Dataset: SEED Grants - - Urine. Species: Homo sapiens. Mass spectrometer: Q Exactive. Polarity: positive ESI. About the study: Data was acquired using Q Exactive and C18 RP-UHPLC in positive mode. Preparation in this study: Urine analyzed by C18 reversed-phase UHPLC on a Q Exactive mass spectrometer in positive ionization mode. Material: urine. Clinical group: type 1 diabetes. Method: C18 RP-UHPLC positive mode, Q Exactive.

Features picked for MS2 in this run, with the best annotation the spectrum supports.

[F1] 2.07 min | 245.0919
- large (over 20%): 84.044 [C4H6NO+] 84.081 86.096 129.066 [C5H9N2O2+] 130.050 [C5H8NO3+] 147.076 157.076 [C10H9N2+ loss of C3H4O3] 158.061 [C10H8NO+ loss of C3H5NO2] 163.003 175.087 [C10H11N2O+ loss of C3H2O2] 199.086 [C12H11N2O+ loss of CH2O2]
- small (up to 20%): 70.065 [C4H8N+] 81.070 [C6H9+] 85.028 [C4H5O2+]
Call: Composition C13H13N2O3+; not identified further. (p = 0.93)

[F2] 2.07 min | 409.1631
- large (over 20%): 163.006 [C5H7O4S+] 191.037 [C7H11O4S+] 279.100 [C10H19N2O5S+] 391.153 [C16H27N2O7S+ loss of H2O]
- small (up to 20%): 86.060 [C4H8NO+] 100.076 [C5H10NO+] 120.048 [C4H10NOS+] 166.050 [C8H8NO3+] 184.060 [C8H10NO4+] 208.064 [C7H14NO4S+] 232.064 [C9H14NO4S+] 243.079 [C10H15N2O3S+] 261.090 [C10H17N2O4S+] 280.103
Call: Likely formula C16H28N2O8S ([M+H]+, ion C16H29N2O8S+). (p = 0.95)

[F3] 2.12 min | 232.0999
- large (over 20%): 69.070 [C5H9+] 84.044 [C4H6NO+] 88.039 [C3H6NO2+] 101.042 [C5H9S+] 122.027 [C3H8NO2S+] 127.058 [C7H11S+] 130.050 [C5H8NO3+] 145.068 [C7H13OS+ loss of C3H5NO2] 173.063 [C8H13O2S+ loss of C2H5NO]
- small (up to 20%): 61.040 85.029 [C4H5O2+] 93.070 [C7H9+] 164.038 [C5H10NO3S+ loss of C5H8] 190.090 [C8H16NO2S+ loss of C2H2O]
Call: Likely formula C10H17NO3S ([M+H]+, ion C10H18NO3S+). Class: Carboxylic acids and derivatives. (p = 0.76)

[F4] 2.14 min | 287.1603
- large (over 20%): 81.070 [C6H9+] 84.044 [C4H6NO+] 95.085 [C7H11+] 99.080 [C6H11O+] 129.066 [C5H9N2O2+] 130.050 [C5H8NO3+] 141.091 [C8H13O2+] 147.076 [C5H11N2O3+] 158.117 [C8H16NO2+]
- small (up to 20%): 123.080 [C8H11O+] 132.011 242.138 [C12H20NO4+ loss of CH3NO] 270.133 [C13H20NO5+ loss of NH3] 287.160 [precursor]
Call: Likely formula C13H22N2O5 ([M+H]+, ion C13H23N2O5+). Class: Carboxylic acids and derivatives. (p = 0.96)

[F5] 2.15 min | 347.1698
- large (over 20%): 93.070 [C7H9+] 107.085 [C8H11+] 109.101 [C8H13+] 135.117 [C10H15+] 153.127 [C10H17O+] 171.138 [C10H19O2+]
- small (up to 20%): 67.054 [C5H7+] 79.054 [C6H7+] 81.070 [C6H9+] 85.028 [C4H5O2+] 95.085 [C7H11+] 141.018 [C6H5O4+] 159.117 [C12H15+] 187.108
Call: Composition C16H27O8+; not identified further. (p = 0.99)

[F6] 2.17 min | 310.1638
- large (over 20%): 85.028 [C4H5O2+] 149.060 [C9H9O2+] 310.164 [precursor]
- small (up to 20%): 60.081 [C3H10N+] 81.070 [C6H9+] 93.070 [C7H9+] 99.044 [C5H7O2+] 107.085 [C8H11+] 121.065 [C8H9O+] 130.050 [C5H8NO3+] 135.117 [C10H15+] 136.076 144.102 [C7H14NO2+] 251.091 [C13H15O5+ loss of C3H9N]
Call: Composition C16H24NO5+; not identified further. (p = 0.94)

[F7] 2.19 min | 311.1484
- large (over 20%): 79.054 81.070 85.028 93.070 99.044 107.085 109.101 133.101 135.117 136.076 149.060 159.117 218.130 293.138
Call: Unassigned.

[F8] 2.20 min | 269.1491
- large (over 20%): 84.081 [C5H10N+] 126.091 [C7H12NO+] 164.070 [C9H10NO2+] 164.107 [C10H14NO+] 181.133 [C10H17N2O+ loss of C3H4O3] 223.144 [C12H19N2O2+ loss of CH2O2]
- small (up to 20%): 61.040 82.065 [C5H8N+] 120.081 [C8H10N+] 163.123 [C10H15N2+] 227.139 [C11H19N2O3+ loss of C2H2O] 233.116 251.137 269.149 [precursor]
Call: Likely formula C13H20N2O4 ([M+H]+, ion C13H21N2O4+). Class: Carboxylic acids and derivatives. (p = 0.97).
Chance of each structure for C13H20N2O4 [M+H]+: 0.15 C#CCCC(=O)NCCCCC(NC(C)=O)C(=O)O (in silico); 0.04 CC(=O)NC(CCCCNCc1ccco1)C(=O)O; 0.81 something else

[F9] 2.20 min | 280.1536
- large (over 20%): 85.028 [C4H5O2+] 120.011 280.154 [precursor]
- small (up to 20%): 60.081 [C3H10N+] 91.054 [C7H7+] 95.085 221.081 [C12H13O4+ loss of C3H9N] 244.100
Call: [M]+ of C15H22NO4. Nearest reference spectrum Phenylacetyl-carnitine, C[N+](C)(C)CC(CC(=O)O)OC(=O)Cc1ccccc1; the fit is partial, so an isomer is as likely.

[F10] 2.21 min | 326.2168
- large (over 20%): 84.081 [C5H10N+] 85.028 [C4H5O2+] 89.060 [C4H9O2+] 113.060 [C6H9O2+] 116.070 [C5H10NO2+] 133.086 [C6H13O3+] 136.076 [C8H10NO+] 155.118 165.055 [C9H9O3+] 166.086 [C9H12NO2+] 177.112 [C8H17O4+] 183.113 263.148 [C12H23O6+ loss of C2H9NO]
- small (up to 20%): 196.108
Call: Composition C14H32NO7+; not identified further. Another ion of the same compound would help confirm this. (p = 0.97)

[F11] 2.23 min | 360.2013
- large (over 20%): 139.075 [C8H11O2+] 239.091 265.107 [C14H17O5+ loss of C3H13NO2] 360.202 [precursor]
- small (up to 20%): 60.081 [C3H10N+] 85.028 [C4H5O2+] 97.065 [C6H9O+] 121.065 [C8H9O+] 135.080 [C9H11O+] 144.102 [C7H14NO2+] 157.086 [C8H13O3+] 163.075 [C10H11O2+] 199.096 [C10H15O4+] 283.117 [C14H19O6+ loss of C3H11NO]
Call: Likely formula C17H29NO7 ([M+H]+, ion C17H30NO7+). Class: Fatty Acyls. (p = 0.93)

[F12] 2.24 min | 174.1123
- large (over 20%): 86.096 [C5H12N+ loss of C3H4O3] 132.102 [C6H14NO2+ loss of C2H2O]
- small (up to 20%): 128.107 [C7H14NO+ loss of CH2O2] 146.060
Call: N-acetyl-l-leucine, C8H15NO3, [M+H]+, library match (level 2). SMILES OC(=O)C(CC(C)C)NC(C)=O A positional isomer or stereoisomer could give the same spectrum.

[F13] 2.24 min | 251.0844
- large (over 20%): 192.048 [C10H10NOS+ loss of C2H5NO] 216.048 [C12H10NOS+ loss of H2O + NH3] 219.035 [C11H9NO2S+•] 234.058 [C12H12NO2S+ loss of NH3]
- small (up to 20%): 88.039 [C3H6NO2+] 130.050 143.073 157.076 [C10H9N2+ loss of C2H6O2S] 158.084 169.052 [C11H7NO+•] 174.037 [C10H8NS+ loss of C2H7NO2] 190.086 [C11H12NO2+ loss of CH3NS] 201.024 235.061
Call: Likely formula C12H14N2O2S ([M+H]+, ion C12H15N2O2S+). (p = 1.00).
Chance of each structure for C12H14N2O2S [M+H]+: 0.18 CSc1[nH]c2ccccc2c1CC(N)C(=O)O (in silico); 0.82 something else

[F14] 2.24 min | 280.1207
- large (over 20%): 95.085 [C7H11+] 120.011 [C3H6NO2S+] 244.100 [C11H18NO3S+ loss of 2 H2O]
- small (up to 20%): 74.006 [C2H4NS+] 85.028 [C4H5O2+] 123.080 [C8H11O+] 124.087 156.011 204.044 216.105 [C10H18NO2S+ loss of CH2O2 + H2O] 217.089 [C10H17O3S+ loss of CH5NO2] 262.110 [C11H20NO4S+ loss of H2O] 263.094 [C11H19O5S+ loss of NH3] 280.121 [precursor]
Call: Likely formula C11H21NO5S ([M+H]+, ion C11H22NO5S+). Class: Carboxylic acids and derivatives. (p = 0.98).
Chance of each structure for C11H21NO5S [M+H]+: 0.15 CCCCCC(O)C(SCC(N)C(=O)O)C(=O)O (in silico); 0.85 something else

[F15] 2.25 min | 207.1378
- large (over 20%): 95.085 [C7H11+] 123.080 [C8H11O+ loss of C5H8O] 149.096 [C10H13O+ loss of C3H6O]
- small (up to 20%): 67.054 [C5H7+] 85.065 [C5H9O+] 107.085 [C8H11+] 119.085 [C9H11+ loss of C4H8O2] 121.101 [C9H13+ loss of C4H6O2] 135.117 [C10H15+ loss of C3H4O2] 147.080 [C10H11O+ loss of C3H8O] 147.117 [C11H15+ loss of C2H4O2] 161.132 [C12H17+ loss of CH2O2] 189.127 [C13H17O+ loss of H2O] 207.138 [precursor]
Call: Composition C13H19O2+; not identified further. (p = 1.00)

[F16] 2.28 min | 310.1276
- large (over 20%): 85.028 [C4H5O2+] 167.034 [C8H7O4+] 251.055 [C12H11O6+ loss of C3H9N] 310.128 [precursor]
- small (up to 20%): 60.081 149.023 [C8H5O3+]
Call: Composition C15H20NO6+; not identified further. (p = 0.94)

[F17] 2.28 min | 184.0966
- large (over 20%): 81.070 [C6H9+] 109.065 [C7H9O+ loss of C2H5NO2]
- small (up to 20%): 79.054 107.086 [C8H11+ loss of CH3NO3] 110.068 125.107 126.091 [C7H12NO+ loss of C2H2O2] 149.096
Call: Likely formula C9H13NO3 ([M+H]+, ion C9H14NO3+). Class: Carboxylic acids and derivatives. (p = 0.71)

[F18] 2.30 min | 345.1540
- large (over 20%): 151.112 [C10H15O+] 169.122 [C10H17O2+]
- small (up to 20%): 72.081 81.070 [C6H9+] 85.028 [C4H5O2+] 93.070 [C7H9+] 107.086 [C8H11+] 109.101 [C8H13+] 113.023 [C5H5O3+] 123.117 [C9H15+] 150.055 179.107 [C11H15O2+] 187.108 234.125
Call: Likely formula C16H24O8 ([M+H]+, ion C16H25O8+). (p = 0.93)

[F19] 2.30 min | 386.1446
- large (over 20%): 133.065 [C9H9O+] 175.075 [C11H11O2+] 193.086 [C11H13O3+]
- small (up to 20%): 107.049 [C7H7O+] 147.080 [C10H11O+] 176.078 194.089 209.113
Call: Likely formula C17H20O9 ([M+NH4]+, ion C17H24NO9+). (p = 0.98)

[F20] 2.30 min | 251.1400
- large (over 20%): 84.081 [C5H10N+] 94.065 [C6H8N+] 120.081 [C8H10N+] 134.096 [C9H12N+] 146.096 [C10H12N+] 148.112 [C10H14N+] 192.102 [C11H14NO2+ loss of C2H5NO] 251.139 [precursor]
- small (up to 20%): 80.050 [C5H6N+] 82.065 [C5H8N+] 126.091 [C7H12NO+] 130.086 [C6H12NO2+] 163.123 [C10H15N2+ loss of C3H4O3] 234.057
Call: Composition C13H19N2O3+; not identified further. (p = 0.96)

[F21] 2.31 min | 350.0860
- large (over 20%): 85.028 [C4H5O2+] 146.060 [C9H8NO+] 174.055 [C10H8NO2+] 332.076 [C16H14NO7+ loss of H2O]
- small (up to 20%): 86.032 109.101 130.050 130.065 [C9H8N+] 133.065 [C9H9O+] 175.058 248.023 266.033 308.055 350.087 [precursor]
Call: Likely formula C16H15NO8 ([M+H]+, ion C16H16NO8+). (p = 0.95)

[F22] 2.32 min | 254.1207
- large (over 20%): 110.096 [C7H12N+] 136.112 [C9H14N+] 146.027 [C5H8NO2S+] 254.121 [precursor]
- small (up to 20%): 61.040 73.011 [C3H5S+] 100.021 [C4H6NS+] 101.042 [C5H9S+] 105.000 [C3H5O2S+] 108.081 [C7H10N+] 109.101 [C8H13+] 145.032 [C6H9O2S+] 180.102 [C10H14NO2+ loss of C3H6S] 198.058 [C9H12NO2S+ loss of C4H8]
Call: Composition C13H20NO2S+; not identified further. Class: Carboxylic acids and derivatives. (p = 0.94)

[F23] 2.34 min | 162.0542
- large (over 20%): 118.065 [C8H8N+ loss of CO2] 162.055 [precursor]
- small (up to 20%): 58.066 84.960 91.054 [C7H7+ loss of C2HNO2] 105.033 [C7H5O+ loss of C2H3NO] 116.049 [C8H6N+ loss of CH2O2] 119.068 134.060 [C8H8NO+ loss of CO] 139.029 144.044 [C9H6NO+ loss of H2O] 145.032
Call: Composition C9H8NO2+; not identified further. Class: Indoles and derivatives. (p = 1.00)

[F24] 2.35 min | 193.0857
- large (over 20%): 133.065 [C9H9O+ loss of C2H4O2]
- small (up to 20%): 84.081 105.033 [C7H5O+ loss of C4H8O2] 105.070 [C8H9+ loss of C3H4O3] 107.049 [C7H7O+ loss of C4H6O2] 131.049 133.101 134.068 135.044 146.060 147.080 [C10H11O+ loss of CH2O2] 175.075 [C11H11O2+ loss of H2O]
Call: Composition C11H13O3+; not identified further. (p = 1.00) Possibly an in-source product of F19.

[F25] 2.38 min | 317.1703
- large (over 20%): 84.044 [C4H6NO+] 85.028 [C4H5O2+] 97.101 [C7H13+] 109.101 [C8H13+] 125.096 [C8H13O+] 129.066 [C5H9N2O2+] 130.050 [C5H8NO3+] 142.123 [C8H16NO+] 143.107 [C8H15O2+] 147.076 [C5H11N2O3+] 170.117 [C9H16NO2+] 188.128 [C9H18NO3+] 253.155 [C13H21N2O3+ loss of CH2O2 + H2O] 281.149 [C14H21N2O4+ loss of 2 H2O]
Call: Likely formula C14H24N2O6 ([M+H]+, ion C14H25N2O6+). Class: Carboxylic acids and derivatives. (p = 1.00)

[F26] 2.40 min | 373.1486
- large (over 20%): 135.117 [C10H15+] 179.106 [C11H15O2+] 197.117 [C11H17O3+]
- small (up to 20%): 85.028 [C4H5O2+] 107.085 [C8H11+] 113.023 133.101 [C10H13+] 141.018 [C6H5O4+] 161.096 [C11H13O+] 197.165 198.120
Call: Likely formula C17H24O9 ([M+H]+, ion C17H25O9+). (p = 0.99).
Chance of each structure for C17H24O9 [M+H]+: 0.18 CC1(C)CC(OC2OC(C(=O)O)C(O)C(O)C2O)CC2(C)OC(=O)C=C12 (in silico); 0.82 something else

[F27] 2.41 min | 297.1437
- large (over 20%): 61.040 82.065 [C5H8N+] 122.060 [C7H8NO+] 128.070 [C6H10NO2+] 134.096 [C9H12N+] 146.096 [C10H12N+] 148.112 [C10H14N+] 175.123 [C11H15N2+] 191.118 [C11H15N2O+] 192.102 [C11H14NO2+] 219.113 [C12H15N2O2+ loss of C2H6O3] 237.123 [C12H17N2O3+ loss of C2H4O2] 279.133 [C14H19N2O4+ loss of H2O]
- small (up to 20%): 84.081 [C5H10N+]
Call: Likely formula C14H20N2O5 ([M+H]+, ion C14H21N2O5+). (p = 0.77).
Chance of each structure for C14H20N2O5 [M+H]+: 0.07 CC(=O)NC(CCCCn1c(C=O)ccc1CO)C(=O)O (in silico); 0.03 CC(=O)OCc1ccc(C=O)n1CCCCC(N)C(=O)O (in silico); 0.90 something else

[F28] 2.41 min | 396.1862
- large (over 20%): 107.085 [C8H11+] 121.101 [C9H13+] 149.096 [C10H13O+] 167.107 [C10H15O2+] 185.117 [C10H17O3+]
- small (up to 20%): 79.054 [C6H7+] 93.070 [C7H9+] 97.065 [C6H9O+] 105.070 [C8H9+] 131.085 [C10H11+] 139.112 [C9H15O+] 141.018 [C6H5O4+] 203.128 [C10H19O4+] 219.099
Call: Likely formula C16H26O10 ([M+NH4]+, ion C16H30NO10+). (p = 0.99)

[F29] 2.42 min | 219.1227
- large (over 20%): 91.054 [C7H7+] 95.085 [C7H11+] 119.085 [C9H11+] 137.096 [C9H13O+ loss of CH6O4] 175.123 192.065 201.112 [C10H17O4+ loss of H2O]
- small (up to 20%): 61.040 101.023 [C4H5O3+] 102.055 109.101 [C8H13+] 158.096 165.091 [C10H13O2+ loss of 3 H2O] 177.055
Call: Likely formula C10H18O5 ([M+H]+, ion C10H19O5+). (p = 0.99)

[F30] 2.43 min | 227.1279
- large (over 20%): 67.054 [C5H7+] 71.049 [C4H7O+] 81.070 [C6H9+] 111.044 [C6H7O2+] 113.060 [C6H9O2+] 121.101 [C9H13+] 125.060 [C7H9O2+] 145.101 [C11H13+ loss of CH6O4] 149.096 [C10H13O+ loss of C2H6O3] 163.003 163.112 [C11H15O+ loss of CH2O2 + H2O] 167.107 [C10H15O2+ loss of C2H4O2] 191.107 [C12H15O2+ loss of 2 H2O] 209.117 [C12H17O3+ loss of H2O]
Call: The ion is best explained as C12H19O4+.
